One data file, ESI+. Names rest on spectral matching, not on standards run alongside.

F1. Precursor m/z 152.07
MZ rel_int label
61.011 35
79.055 340 C6H7+ loss of C2H3NO2
95.050 27 C6H7O+ loss of C2H3NO
107.049 1000 C7H7O+ loss of CH3NO
107.960 26
109.011 23
109.065 40 C7H9O+ loss of HNCO
123.008 42
134.060 30 C8H8NO+ loss of H2O
135.044 214 C8H7O2+ loss of NH3
152.071 117 C8H10NO2+ precursor
Best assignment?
Level 2: Norepinephrine | C8H11NO3 | [M+H-H2O]+ | NCC(O)c1ccc(O)c(O)c1. Retention time: 1.0 min.

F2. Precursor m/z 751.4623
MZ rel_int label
71.050 241 C4H7O+
73.029 154
83.050 194 C5H7O+
85.029 1000 C4H5O2+
95.086 207 C7H11+
97.029 319 C5H5O2+
109.101 255 C8H13+
111.081 196 C7H11O+
115.039 423 C5H7O3+
121.101 168
129.055 338 C6H9O3+
149.133 322 C11H17+
161.133 165 C12H17+
163.148 165 C12H19+
175.148 162 C13H19+
177.164 175 C13H21+
189.164 474 C14H21+
201.164 373 C15H21+
203.180 548 C15H23+
215.180 217 C16H23+
409.346 154
437.341 165
What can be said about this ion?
Formula C41H66O12, ion [M+H]+. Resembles alpha-Hederin (CC1OC(OC2C(OC3CCC4(C)C(CCC5(C)C4CC=C4C6CC(C)(C)CCC6(C(=O)O)CCC45C)C3(C)CO)OCC(O)C2O)C(O)C(O)C1O) but not peak for peak; possibly an isomer. Retention time: 4.8 min.

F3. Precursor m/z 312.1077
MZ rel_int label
63.971 69
69.034 44 C4H5O+
72.045 23
84.045 24
85.029 208 C4H5O2+
97.029 120 C5H5O2+
103.039 33
109.029 24 C6H5O2+
122.060 102 C7H8NO+
123.044 268 C7H7O2+
124.039 77
126.055 30
127.039 45 C6H7O3+
144.065 73 C6H10NO3+
150.055 1000 C8H8NO2+
151.039 51
151.058 39
192.065 540 C10H10NO3+
193.069 31
220.060 23
234.076 80
312.108 78 C14H18NO7+ precursor
Identity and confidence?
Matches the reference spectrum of Ehretioside B. Formula C14H17NO7, ion [M+H]+, structure N#CCc1ccc(O)cc1OC1OC(CO)C(O)C(O)C1O. Stereochemistry is not determined. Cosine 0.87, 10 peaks. Retention time: 1.1 min.

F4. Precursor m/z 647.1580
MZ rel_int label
63.896 44
63.900 71
85.029 27 C4H5O2+
185.042 89
187.057 56
331.100 1000 C12H20NaO9+
332.103 65
338.040 322 C16H11NaO7+•
339.046 103
501.101 70 C22H22NaO12+
647.157 161 C28H32NaO16+ precursor
Identity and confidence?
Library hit: COc1cc(-c2oc3cc(O)cc(O)c3c(=O)c2OCC2OC(OC3OC(C)C(O)C(O)C3O)C(O)C(O)C2O)ccc1O; C28H32O16; [M+Na]+. Regioisomers cannot be ruled out by MS2. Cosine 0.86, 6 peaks. Retention time: 2.1 min.

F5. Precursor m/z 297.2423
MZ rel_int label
55.055 62 C4H7+
57.034 110 C3H5O+
57.071 457 C4H9+
67.055 262 C5H7+
69.070 248 C5H9+
71.086 280 C5H11+
79.055 53 C6H7+
81.070 405 C6H9+
83.086 223 C6H11+
93.070 125 C7H9+
95.086 464 C7H11+
97.065 40 C6H9O+
97.102 117 C7H13+
107.086 165 C8H11+
109.101 293 C8H13+
121.101 177
123.117 84 C9H15+
133.101 54 C10H13+
135.117 113 C10H15+
149.133 52 C11H17+
169.159 249 C11H21O+
183.138 1000 C11H19O2+
Identity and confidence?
Formula only (level 4): C18H32O3, [M+H]+. Retention time: 6.3 min.

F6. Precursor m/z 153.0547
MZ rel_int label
79.022 22
79.055 337 C6H7+ loss of C2H2O3
95.049 26 C6H7O+ loss of C2H2O2
107.049 1000 C7H7O+ loss of CH2O2
108.053 34
109.011 35
123.008 47
125.060 20 C7H9O2+ loss of CO
135.044 210 C8H7O2+ loss of H2O
153.055 183 C8H9O3+ precursor
What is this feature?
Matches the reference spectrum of 4-hydroxyphenylacetic acid. Formula C8H8O3, ion [M+H]+, structure O=C(O)Cc1ccc(O)cc1. The spectrum does not separate it from 2-Hydroxyphenylacetic acid (O=C(O)Cc1ccccc1O). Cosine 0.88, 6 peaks. Retention time: 1.1 min.

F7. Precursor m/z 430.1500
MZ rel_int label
69.034 27
85.029 94
95.049 28
97.029 35 C5H5O2+
106.065 57 C7H8N+
107.049 312 C7H7O+
114.092 29
134.060 347 C8H8NO+
135.044 168 C8H7O2+
160.040 27 C9H6NO2+
222.091 100 C15H12NO+
250.086 1000 C16H12NO2+
251.089 92
268.096 741 C16H14NO3+
269.100 64
Annotation?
C22H23NO8, [M+H]+: Acuminaminoside or an isomer (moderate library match). C1(O)C(Oc2ccccc2CC(=O)c2c(N)oc3ccccc23)OC(CO)C(O)C1O. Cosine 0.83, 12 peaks. Retention time: 2.9 min.

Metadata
Species: Euphorbiaceae
Mass spectrometer: Q-Exactive Plus
Preparation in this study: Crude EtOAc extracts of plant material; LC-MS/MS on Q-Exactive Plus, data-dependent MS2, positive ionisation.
Sample: method: Q-Exactive Plus, ddMS2, positive mode; setting: New Caledonia; extract: ethyl acetate; material: plant crude extract
Dataset: New Caledonian Euphorbiaceae part2
Accession: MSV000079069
